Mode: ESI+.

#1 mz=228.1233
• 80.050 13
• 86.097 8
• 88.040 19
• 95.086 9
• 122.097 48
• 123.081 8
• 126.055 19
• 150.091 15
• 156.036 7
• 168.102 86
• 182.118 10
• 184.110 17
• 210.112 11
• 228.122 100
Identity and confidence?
Ion formula C11H18NO4+; adduct and structure open. Class: Carboxylic acids and derivatives. Estimated probability 1.00. Retention time: 1.1 min.
Fragment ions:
- 228.122: C11H18NO4+ (precursor)
- 182.118: C10H16NO2+ (loss of CH2O2)
- 168.102: C9H14NO2+ (loss of C2H4O2)
- 150.091: C9H12NO+ (loss of C2H6O3)
- 126.055: C6H8NO2+ (loss of C5H10O2)
- 123.081: C8H11O+ (loss of C3H7NO3)
- 122.097: C8H12N+ (loss of C3H6O4)
- 95.086: C7H11+ (loss of C4H7NO4)
- 88.040: C3H6NO2+ (loss of C8H12O2)
- 86.097: C5H12N+ (loss of C6H6O4)
- 80.050: C5H6N+ (loss of C6H12O4)

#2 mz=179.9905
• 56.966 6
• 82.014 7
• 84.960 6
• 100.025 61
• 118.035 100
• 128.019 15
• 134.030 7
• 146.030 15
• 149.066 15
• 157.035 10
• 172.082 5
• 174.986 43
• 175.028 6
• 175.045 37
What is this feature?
No annotation. Retention time: 0.6 min.

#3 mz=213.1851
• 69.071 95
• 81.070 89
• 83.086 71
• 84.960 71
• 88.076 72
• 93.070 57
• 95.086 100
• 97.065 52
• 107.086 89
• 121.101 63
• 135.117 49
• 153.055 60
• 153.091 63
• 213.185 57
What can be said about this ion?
C13H25O2+; most likely C13H24O2 as [M+H]+. No structure assigned. Estimated probability 0.98. Retention time: 0.5 min.
Fragment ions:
- 213.185: C13H25O2+ (precursor)
- 135.117: C10H15+ (loss of C3H10O2)
- 107.086: C8H11+ (loss of C5H14O2)
- 97.065: C6H9O+ (loss of C7H16O)
- 95.086: C7H11+ (loss of C6H14O2)
- 93.070: C7H9+ (loss of C6H16O2)
- 83.086: C6H11+ (loss of C7H14O2)
- 81.070: C6H9+ (loss of C7H16O2)
- 69.071: C5H9+ (loss of C8H16O2)

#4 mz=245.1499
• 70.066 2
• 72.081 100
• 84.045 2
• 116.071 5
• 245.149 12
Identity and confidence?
Ion formula C11H21N2O4+; adduct and structure open. Estimated probability 0.98. Retention time: 1.0 min.
Fragment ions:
- 245.149: C11H21N2O4+ (precursor)
- 116.071: C5H10NO2+ (loss of C6H11NO2)
- 72.081: C4H10N+ (loss of C7H11NO4)

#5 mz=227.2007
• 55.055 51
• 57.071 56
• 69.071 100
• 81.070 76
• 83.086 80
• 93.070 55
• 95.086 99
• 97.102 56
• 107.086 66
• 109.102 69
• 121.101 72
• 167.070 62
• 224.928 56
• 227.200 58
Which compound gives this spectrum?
C14H27O2+; most likely C14H26O2 as [M+H]+. No structure assigned. Estimated probability 1.00. Retention time: 0.3 min.
Fragment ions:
- 227.200: C14H27O2+ (precursor)
- 121.101: C9H13+ (loss of C5H14O2)
- 109.102: C8H13+ (loss of C6H14O2)
- 107.086: C8H11+ (loss of C6H16O2)
- 97.102: C7H13+ (loss of C7H14O2)
- 95.086: C7H11+ (loss of C7H16O2)
- 93.070: C7H9+ (loss of C7H18O2)
- 83.086: C6H11+ (loss of C8H16O2)
- 81.070: C6H9+ (loss of C8H18O2)
- 69.071: C5H9+ (loss of C9H18O2)
- 57.071: C4H9+ (loss of C10H18O2)
- 55.055: C4H7+ (loss of C10H20O2)

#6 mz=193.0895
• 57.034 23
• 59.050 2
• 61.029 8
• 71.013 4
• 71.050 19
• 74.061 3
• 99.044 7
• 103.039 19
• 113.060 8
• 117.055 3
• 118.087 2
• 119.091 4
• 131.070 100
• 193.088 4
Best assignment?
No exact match. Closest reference: a known compound, C[S+](C)CCC(O)CC(=O)[O-] ([M+H]+ 179.0736), shifted by +14.0157 (+CH2). Ion C8H17O3S+, neutral C8H16O3S. The scaffold is a hypothesis. Retention time: 0.9 min.
Fragment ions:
- 193.088: C8H17O3S+ (precursor)
- 131.070: C6H11O3+ (loss of C2H6S)
- 117.055: C5H9O3+ (loss of C3H8S)
- 113.060: C6H9O2+ (loss of C2H8OS)
- 103.039: C4H7O3+ (loss of C4H10S)
- 99.044: C5H7O2+ (loss of C3H10OS)
- 71.050: C4H7O+ (loss of C4H10O2S)
- 71.013: C3H3O2+ (loss of C5H14OS)
- 61.029: C2H5O2+ (loss of C6H12OS)
- 57.034: C3H5O+ (loss of C5H12O2S)

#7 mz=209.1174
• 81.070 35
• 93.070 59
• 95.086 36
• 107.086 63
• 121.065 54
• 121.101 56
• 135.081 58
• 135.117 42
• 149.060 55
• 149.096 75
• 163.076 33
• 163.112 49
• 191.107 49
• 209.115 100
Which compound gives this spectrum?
Unknown. Retention time: 0.3 min.

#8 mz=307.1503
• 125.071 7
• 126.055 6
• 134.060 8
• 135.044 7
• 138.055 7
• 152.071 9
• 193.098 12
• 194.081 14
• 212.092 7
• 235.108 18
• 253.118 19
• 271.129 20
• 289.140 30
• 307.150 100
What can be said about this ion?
C12H23N2O7+; most likely C12H22N2O7 as [M+H]+. No structure assigned. Estimated probability 0.96. Retention time: 0.9 min.
Fragment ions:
- 307.150: C12H23N2O7+ (precursor)
- 289.140: C12H21N2O6+ (loss of H2O)
- 271.129: C12H19N2O5+ (loss of 2 H2O)
- 253.118: C12H17N2O4+ (loss of 3 H2O)
- 235.108: C12H15N2O3+ (loss of H8O4)
- 212.092: C10H14NO4+ (loss of C2H9NO3)
- 194.081: C10H12NO3+ (loss of C2H11NO4)
- 193.098: C10H13N2O2+ (loss of C2H10O5)
- 152.071: C8H10NO2+ (loss of C4H13NO5)
- 138.055: C7H8NO2+ (loss of C5H15NO5)
- 135.044: C8H7O2+ (loss of C4H16N2O5)
- 134.060: C8H8NO+ (loss of C4H15NO6)
- 126.055: C6H8NO2+ (loss of C6H15NO5)
- 125.071: C6H9N2O+ (loss of C6H14O6)

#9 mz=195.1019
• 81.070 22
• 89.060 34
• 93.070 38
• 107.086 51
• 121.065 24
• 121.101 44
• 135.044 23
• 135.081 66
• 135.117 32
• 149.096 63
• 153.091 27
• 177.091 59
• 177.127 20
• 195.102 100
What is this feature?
Ion formula C11H15O3+; adduct and structure open. Estimated probability 1.00. Retention time: 0.3 min.
Fragment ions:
- 195.102: C11H15O3+ (precursor)
- 177.091: C11H13O2+ (loss of H2O)
- 153.091: C9H13O2+ (loss of C2H2O)
- 149.096: C10H13O+ (loss of CH2O2)
- 135.081: C9H11O+ (loss of C2H4O2)
- 135.044: C8H7O2+ (loss of C3H8O)
- 121.101: C9H13+ (loss of C2H2O3)
- 121.065: C8H9O+ (loss of C3H6O2)
- 107.086: C8H11+ (loss of C3H4O3)
- 93.070: C7H9+ (loss of C4H6O3)
- 81.070: C6H9+ (loss of C5H6O3)

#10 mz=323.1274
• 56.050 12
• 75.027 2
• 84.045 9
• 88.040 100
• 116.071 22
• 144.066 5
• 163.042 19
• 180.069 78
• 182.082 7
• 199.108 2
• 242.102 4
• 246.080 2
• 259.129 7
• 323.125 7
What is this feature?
C12H23N2O6S+; most likely C12H22N2O6S as [M+H]+. No structure assigned. Class: Carboxylic acids and derivatives. Estimated probability 0.98. Retention time: 1.0 min.
Ranked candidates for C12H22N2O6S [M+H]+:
- COC(=O)C(N)CCC(=O)NC(CC[S+](C)[O-])C(=O)OC (in silico), p=0.12
- not listed, p=0.88
Fragment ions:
- 323.125: C12H23N2O6S+ (precursor)
- 259.129: C11H19N2O5+ (loss of CH4OS)
- 182.082: C9H12NO3+ (loss of C3H11NO3S)
- 180.069: C6H14NO3S+ (loss of C6H9NO3)
- 163.042: C6H11O3S+ (loss of C6H12N2O3)
- 144.066: C6H10NO3+ (loss of C6H13NO3S)
- 116.071: C5H10NO2+
- 88.040: C3H6NO2+
- 84.045: C4H6NO+
- 56.050: C3H6N+

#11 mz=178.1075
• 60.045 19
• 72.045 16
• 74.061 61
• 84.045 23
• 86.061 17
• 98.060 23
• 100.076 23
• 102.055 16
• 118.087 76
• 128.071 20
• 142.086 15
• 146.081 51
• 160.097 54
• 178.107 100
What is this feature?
C7H16NO4+; most likely C7H15NO4 as [M+H]+. No structure assigned. Estimated probability 0.95. Retention time: 0.7 min.
Ranked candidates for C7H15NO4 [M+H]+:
- CC(CO)NC(C(=O)O)C(C)O, p=0.35
- not listed, p=0.65
Fragment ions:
- 178.107: C7H16NO4+ (precursor)
- 160.097: C7H14NO3+ (loss of H2O)
- 146.081: C6H12NO3+ (loss of CH4O)
- 142.086: C7H12NO2+ (loss of 2 H2O)
- 128.071: C6H10NO2+ (loss of CH6O2)
- 118.087: C5H12NO2+ (loss of C2H4O2)
- 102.055: C4H8NO2+ (loss of C3H8O2)
- 100.076: C5H10NO+ (loss of C2H6O3)
- 98.060: C5H8NO+ (loss of C2H8O3)
- 86.061: C4H8NO+ (loss of C3H8O3)
- 84.045: C4H6NO+ (loss of C3H10O3)
- 74.061: C3H8NO+ (loss of C4H8O3)
- 72.045: C3H6NO+ (loss of C4H10O3)
- 60.045: C2H6NO+ (loss of C5H10O3)

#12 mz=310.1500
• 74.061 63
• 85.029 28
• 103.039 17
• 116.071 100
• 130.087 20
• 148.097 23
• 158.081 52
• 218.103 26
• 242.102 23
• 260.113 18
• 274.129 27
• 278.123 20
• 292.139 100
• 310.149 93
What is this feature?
Ion formula C12H24NO8+; adduct and structure open. Estimated probability 1.00. Retention time: 0.9 min.
Fragment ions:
- 310.149: C12H24NO8+ (precursor)
- 292.139: C12H22NO7+ (loss of H2O)
- 274.129: C12H20NO6+ (loss of 2 H2O)
- 260.113: C11H18NO6+ (loss of CH6O2)
- 242.102: C11H16NO5+ (loss of CH8O3)
- 218.103: C9H16NO5+ (loss of C3H8O3)
- 158.081: C7H12NO3+ (loss of C5H12O5)
- 148.097: C6H14NO3+ (loss of C6H10O5)
- 130.087: C6H12NO2+ (loss of C6H12O6)
- 116.071: C5H10NO2+ (loss of C7H14O6)
- 103.039: C4H7O3+
- 85.029: C4H5O2+
- 74.061: C3H8NO+

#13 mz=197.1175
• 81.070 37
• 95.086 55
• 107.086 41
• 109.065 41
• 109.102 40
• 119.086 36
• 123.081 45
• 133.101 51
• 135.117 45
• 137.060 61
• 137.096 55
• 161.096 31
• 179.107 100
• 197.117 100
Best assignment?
C11H17O3+; most likely C11H16O3 as [M+H]+. No structure assigned. Estimated probability 0.75. Retention time: 0.5 min.
Ranked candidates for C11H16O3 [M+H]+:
- Loliolide, CC1(C)CC(O)CC2(C)OC(=O)C=C12, p=0.14
- not listed, p=0.86
Fragment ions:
- 197.117: C11H17O3+ (precursor)
- 179.107: C11H15O2+ (loss of H2O)
- 161.096: C11H13O+ (loss of 2 H2O)
- 137.096: C9H13O+ (loss of C2H4O2)
- 137.060: C8H9O2+ (loss of C3H8O)
- 135.117: C10H15+ (loss of CH2O3)
- 133.101: C10H13+ (loss of CH2O2 + H2O)
- 123.081: C8H11O+ (loss of C3H6O2)
- 119.086: C9H11+ (loss of C2H6O3)
- 109.102: C8H13+ (loss of C3H4O3)
- 109.065: C7H9O+ (loss of C4H8O2)
- 107.086: C8H11+ (loss of C3H6O3)
- 95.086: C7H11+ (loss of C4H6O3)
- 81.070: C6H9+ (loss of C5H8O3)

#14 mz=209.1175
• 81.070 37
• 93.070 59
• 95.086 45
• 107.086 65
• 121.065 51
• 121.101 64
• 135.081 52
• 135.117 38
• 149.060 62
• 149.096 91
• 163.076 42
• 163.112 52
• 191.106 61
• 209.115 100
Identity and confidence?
No annotation. Retention time: 0.4 min.

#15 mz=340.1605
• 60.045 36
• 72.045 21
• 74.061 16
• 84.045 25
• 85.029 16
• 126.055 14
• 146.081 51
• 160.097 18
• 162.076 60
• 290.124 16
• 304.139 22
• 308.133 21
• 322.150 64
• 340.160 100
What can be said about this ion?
Ion formula C13H26NO9+; adduct and structure open. Estimated probability 0.99. Retention time: 0.9 min.
Fragment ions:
- 340.160: C13H26NO9+ (precursor)
- 322.150: C13H24NO8+ (loss of H2O)
- 290.124: C12H20NO7+ (loss of CH6O2)
- 162.076: C6H12NO4+ (loss of C7H14O5)
- 160.097: C7H14NO3+ (loss of C6H12O6)
- 146.081: C6H12NO3+ (loss of C7H14O6)
- 126.055: C6H8NO2+
- 85.029: C4H5O2+
- 84.045: C4H6NO+
- 74.061: C3H8NO+
- 72.045: C3H6NO+
- 60.045: C2H6NO+

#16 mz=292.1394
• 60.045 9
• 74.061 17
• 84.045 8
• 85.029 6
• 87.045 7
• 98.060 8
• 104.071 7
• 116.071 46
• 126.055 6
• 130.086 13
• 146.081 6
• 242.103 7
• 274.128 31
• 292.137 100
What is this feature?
Unassigned. Retention time: 1.0 min.

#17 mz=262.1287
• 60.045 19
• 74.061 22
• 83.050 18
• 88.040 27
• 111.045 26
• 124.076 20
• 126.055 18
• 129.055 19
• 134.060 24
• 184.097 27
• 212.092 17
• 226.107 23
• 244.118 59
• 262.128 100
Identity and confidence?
Ion formula C11H20NO6+; adduct and structure open. Estimated probability 0.98. Retention time: 1.1 min.
Fragment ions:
- 262.128: C11H20NO6+ (precursor)
- 244.118: C11H18NO5+ (loss of H2O)
- 226.107: C11H16NO4+ (loss of 2 H2O)
- 212.092: C10H14NO4+ (loss of CH6O2)
- 184.097: C9H14NO3+ (loss of C2H6O3)
- 134.060: C8H8NO+ (loss of C3H12O5)
- 129.055: C6H9O3+ (loss of C5H11NO3)
- 126.055: C6H8NO2+ (loss of C5H12O4)
- 124.076: C7H10NO+ (loss of C4H10O5)
- 111.045: C6H7O2+ (loss of C5H13NO4)
- 88.040: C3H6NO2+ (loss of C8H14O4)
- 83.050: C5H7O+ (loss of C6H13NO5)
- 74.061: C3H8NO+ (loss of C8H12O5)
- 60.045: C2H6NO+

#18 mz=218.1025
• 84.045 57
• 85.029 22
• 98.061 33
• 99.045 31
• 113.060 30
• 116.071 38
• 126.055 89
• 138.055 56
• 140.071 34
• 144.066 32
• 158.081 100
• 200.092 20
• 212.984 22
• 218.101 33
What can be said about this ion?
Ion formula C9H16NO5+; adduct and structure open. Estimated probability 1.00. Retention time: 1.1 min.
Fragment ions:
- 218.101: C9H16NO5+ (precursor)
- 200.092: C9H14NO4+ (loss of H2O)
- 158.081: C7H12NO3+ (loss of C2H4O2)
- 144.066: C6H10NO3+ (loss of C3H6O2)
- 140.071: C7H10NO2+ (loss of C2H6O3)
- 138.055: C7H8NO2+ (loss of C2H8O3)
- 126.055: C6H8NO2+ (loss of C3H8O3)
- 116.071: C5H10NO2+ (loss of C4H6O3)
- 113.060: C6H9O2+ (loss of C3H7NO3)
- 99.045: C5H7O2+ (loss of C4H9NO3)
- 98.061: C5H8NO+ (loss of C4H8O4)
- 85.029: C4H5O2+ (loss of C5H11NO3)
- 84.045: C4H6NO+ (loss of C5H10O4)

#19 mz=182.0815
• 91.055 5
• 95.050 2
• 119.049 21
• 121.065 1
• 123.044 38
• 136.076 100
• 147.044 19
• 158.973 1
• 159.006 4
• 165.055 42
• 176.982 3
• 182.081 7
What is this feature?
Level 2: Tyrosine | C9H11NO3 | [M+H]+ | NC(Cc1ccc(O)cc1)C(=O)O. Belongs to Organic acids and derivatives / Carboxylic acids and derivatives. Retention time: 0.9 min.
Fragment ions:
- 182.081: C9H12NO3+ (precursor)
- 165.055: C9H9O3+ (loss of NH3)
- 147.044: C9H7O2+ (loss of H2O + NH3)
- 136.076: C8H10NO+ (loss of CH2O2)
- 123.044: C7H7O2+ (loss of C2H5NO)
- 121.065: C8H9O+ (loss of CH3NO2)
- 119.049: C8H7O+ (loss of CH5NO2)
- 95.050: C6H7O+ (loss of C3H5NO2)
- 91.055: C7H7+ (loss of C2H5NO3)

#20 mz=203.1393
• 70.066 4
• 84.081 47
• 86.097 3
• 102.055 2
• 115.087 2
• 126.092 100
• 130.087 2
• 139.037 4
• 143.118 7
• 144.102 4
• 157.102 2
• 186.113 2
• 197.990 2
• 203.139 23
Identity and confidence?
Ion formula C9H19N2O3+; adduct and structure open. Estimated probability 1.00. Retention time: 1.0 min.
Fragment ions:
- 203.139: C9H19N2O3+ (precursor)
- 143.118: C7H15N2O+ (loss of C2H4O2)
- 126.092: C7H12NO+ (loss of C2H7NO2)
- 84.081: C5H10N+ (loss of C4H9NO3)
- 70.066: C4H8N+ (loss of C5H11NO3)

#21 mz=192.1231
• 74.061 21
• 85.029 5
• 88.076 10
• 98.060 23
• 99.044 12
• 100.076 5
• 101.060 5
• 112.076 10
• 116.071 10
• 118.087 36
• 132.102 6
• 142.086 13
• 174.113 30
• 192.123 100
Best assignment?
C8H18NO4+; most likely C8H17NO4 as [M+H]+. No structure assigned. Estimated probability 0.92. Retention time: 0.7 min.
Fragment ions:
- 192.123: C8H18NO4+ (precursor)
- 174.113: C8H16NO3+ (loss of H2O)
- 142.086: C7H12NO2+ (loss of CH6O2)
- 132.102: C6H14NO2+ (loss of C2H4O2)
- 118.087: C5H12NO2+ (loss of C3H6O2)
- 116.071: C5H10NO2+ (loss of C3H8O2)
- 112.076: C6H10NO+ (loss of C2H8O3)
- 101.060: C5H9O2+ (loss of C3H9NO2)
- 100.076: C5H10NO+ (loss of C3H8O3)
- 99.044: C5H7O2+ (loss of C3H11NO2)
- 98.060: C5H8NO+ (loss of C3H10O3)
- 88.076: C4H10NO+ (loss of C4H8O3)
- 85.029: C4H5O2+ (loss of C4H13NO2)
- 74.061: C3H8NO+ (loss of C5H10O3)

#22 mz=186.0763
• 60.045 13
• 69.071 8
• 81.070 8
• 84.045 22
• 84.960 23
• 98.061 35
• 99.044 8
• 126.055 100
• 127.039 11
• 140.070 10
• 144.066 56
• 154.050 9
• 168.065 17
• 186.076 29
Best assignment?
Ion formula C8H12NO4+; adduct and structure open. Estimated probability 0.99. Retention time: 0.3 min.
Fragment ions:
- 186.076: C8H12NO4+ (precursor)
- 154.050: C7H8NO3+ (loss of CH4O)
- 144.066: C6H10NO3+ (loss of C2H2O)
- 140.070: C7H10NO2+ (loss of CH2O2)
- 127.039: C6H7O3+ (loss of C2H5NO)
- 126.055: C6H8NO2+ (loss of C2H4O2)
- 99.044: C5H7O2+ (loss of C3H5NO2)
- 98.061: C5H8NO+ (loss of C3H4O3)
- 84.045: C4H6NO+ (loss of C4H6O3)
- 81.070: C6H9+ (loss of C2H3NO4)
- 69.071: C5H9+ (loss of C3H3NO4)
- 60.045: C2H6NO+ (loss of C6H6O3)

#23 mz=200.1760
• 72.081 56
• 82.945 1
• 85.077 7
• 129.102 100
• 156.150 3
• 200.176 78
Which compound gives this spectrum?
Ion formula C10H22N3O+; adduct and structure open. Estimated probability 0.97. Retention time: 0.6 min.
Fragment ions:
- 200.176: C10H22N3O+ (precursor)
- 129.102: C6H13N2O+ (loss of C4H9N)
- 85.077: C4H9N2+ (loss of C6H13NO)
- 72.081: C4H10N+ (loss of C6H12N2O)

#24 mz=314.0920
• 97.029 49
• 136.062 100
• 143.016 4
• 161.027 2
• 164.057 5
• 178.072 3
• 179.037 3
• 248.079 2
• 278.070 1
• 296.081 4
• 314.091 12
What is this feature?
C11H15N5O4S, seen as [M+H]+. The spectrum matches 5'-Deoxy-5'-(methylsulfinyl)adenosine, C1(CS(C)=O)OC(n2cnc3c(N)ncnc32)C(O)C1O (MSI level 2). Class: 5'-deoxyribonucleosides. Retention time: 0.9 min.
Fragment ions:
- 314.091: C11H16N5O4S+ (precursor)
- 178.072: C7H8N5O+ (loss of C4H8O3S)
- 164.057: C6H6N5O+ (loss of C5H10O3S)
- 143.016: C6H7O2S+ (loss of C5H9N5O2)
- 136.062: C5H6N5+ protonated adenine
- 97.029: C5H5O2+

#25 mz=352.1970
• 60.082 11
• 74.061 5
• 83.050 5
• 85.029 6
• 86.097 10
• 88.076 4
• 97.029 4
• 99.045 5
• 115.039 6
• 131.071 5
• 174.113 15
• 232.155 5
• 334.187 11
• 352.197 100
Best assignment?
Ion formula C15H30NO8+; adduct and structure open. Estimated probability 1.00. Retention time: 1.0 min.
Fragment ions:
- 352.197: C15H30NO8+ (precursor)
- 334.187: C15H28NO7+ (loss of H2O)
- 232.155: C11H22NO4+ (loss of C4H8O4)
- 174.113: C8H16NO3+ (loss of C7H14O5)
- 131.071: C6H11O3+
- 115.039: C5H7O3+
- 99.045: C5H7O2+
- 97.029: C5H5O2+
- 88.076: C4H10NO+
- 86.097: C5H12N+
- 85.029: C4H5O2+
- 83.050: C5H7O+
- 74.061: C3H8NO+
- 60.082: C3H10N+

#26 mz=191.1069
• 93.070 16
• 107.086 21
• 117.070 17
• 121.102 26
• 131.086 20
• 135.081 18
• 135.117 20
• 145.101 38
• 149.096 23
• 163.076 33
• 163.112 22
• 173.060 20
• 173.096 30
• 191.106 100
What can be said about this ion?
Ion formula C12H15O2+; adduct and structure open. Estimated probability 0.99. Retention time: 0.5 min.
Fragment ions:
- 191.106: C12H15O2+ (precursor)
- 173.096: C12H13O+ (loss of H2O)
- 163.112: C11H15O+ (loss of CO)
- 163.076: C10H11O2+ (loss of C2H4)
- 149.096: C10H13O+ (loss of C2H2O)
- 145.101: C11H13+ (loss of CH2O2)
- 135.117: C10H15+ (loss of C2O2)
- 135.081: C9H11O+ (loss of C3H4O)
- 131.086: C10H11+ (loss of C2H4O2)
- 121.102: C9H13+ (loss of C3H2O2)
- 117.070: C9H9+ (loss of C3H6O2)
- 107.086: C8H11+ (loss of C4H4O2)
- 93.070: C7H9+ (loss of C5H6O2)

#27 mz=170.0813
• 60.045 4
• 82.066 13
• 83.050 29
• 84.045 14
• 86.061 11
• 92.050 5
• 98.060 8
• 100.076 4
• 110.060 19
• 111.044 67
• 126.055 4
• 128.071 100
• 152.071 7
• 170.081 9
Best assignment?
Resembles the [M+H]+ spectrum of 2-Acetamidophenol (CC(=O)Nc1ccccc1O, m/z 152.0706); the precursor differs by +H2O. Ion formula C8H12NO3+. Most simply water added: a hydrated form, or a less dehydrated ion of the same compound, position undetermined. The formula is firmer than the structure. Retention time: 1.0 min.
Fragment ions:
- 170.081: C8H12NO3+ (precursor)
- 152.071: C8H10NO2+ (loss of H2O)
- 128.071: C6H10NO2+ (loss of C2H2O)
- 111.044: C6H7O2+ (loss of C2H5NO)
- 110.060: C6H8NO+ (loss of C2H4O2)
- 100.076: C5H10NO+ (loss of C3H2O2)
- 98.060: C5H8NO+ (loss of C3H4O2)
- 92.050: C6H6N+ (loss of C2H6O3)
- 83.050: C5H7O+ (loss of C3H5NO2)
- 82.066: C5H8N+ (loss of C3H4O3)

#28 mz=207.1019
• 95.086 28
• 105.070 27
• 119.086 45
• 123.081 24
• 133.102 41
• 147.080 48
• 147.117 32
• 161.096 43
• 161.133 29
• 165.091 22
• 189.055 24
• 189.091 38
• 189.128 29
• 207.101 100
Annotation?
Ion formula C12H15O3+; adduct and structure open. Estimated probability 1.00. Retention time: 0.5 min.
Fragment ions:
- 207.101: C12H15O3+ (precursor)
- 189.091: C12H13O2+ (loss of H2O)
- 165.091: C10H13O2+ (loss of C2H2O)
- 161.096: C11H13O+ (loss of CH2O2)
- 147.080: C10H11O+ (loss of C2H4O2)
- 133.102: C10H13+ (loss of C2H2O3)
- 123.081: C8H11O+ (loss of C4H4O2)
- 119.086: C9H11+ (loss of C3H4O3)
- 105.070: C8H9+ (loss of C4H6O3)
- 95.086: C7H11+ (loss of C5H4O3)

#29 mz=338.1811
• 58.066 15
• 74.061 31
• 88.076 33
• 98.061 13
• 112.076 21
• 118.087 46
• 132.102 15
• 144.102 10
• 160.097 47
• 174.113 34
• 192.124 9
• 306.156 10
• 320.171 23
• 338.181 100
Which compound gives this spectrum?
Ion formula C14H28NO8+; adduct and structure open. Estimated probability 0.98. Retention time: 0.9 min.
Fragment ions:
- 338.181: C14H28NO8+ (precursor)
- 320.171: C14H26NO7+ (loss of H2O)
- 306.156: C13H24NO7+ (loss of CH4O)
- 192.124: C8H18NO4+ (loss of C6H10O4)
- 174.113: C8H16NO3+ (loss of C6H12O5)
- 160.097: C7H14NO3+ (loss of C7H14O5)
- 144.102: C7H14NO2+ (loss of C7H14O6)
- 132.102: C6H14NO2+
- 118.087: C5H12NO2+
- 112.076: C6H10NO+
- 98.061: C5H8NO+
- 88.076: C4H10NO+
- 74.061: C3H8NO+
- 58.066: C3H8N+

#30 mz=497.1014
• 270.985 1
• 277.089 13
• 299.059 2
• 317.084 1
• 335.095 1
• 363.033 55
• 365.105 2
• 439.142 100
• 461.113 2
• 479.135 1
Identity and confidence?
Unknown. Retention time: 0.7 min.

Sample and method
Source given for the study: dissolved organic matter
Mass spectrometer: Q Exactive Plus
Preparation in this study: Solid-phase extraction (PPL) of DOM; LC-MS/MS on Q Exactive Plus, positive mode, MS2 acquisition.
Material: dissolved organic matter, PPL extract
Dataset: NIOZ data for DOM interlaboratory study
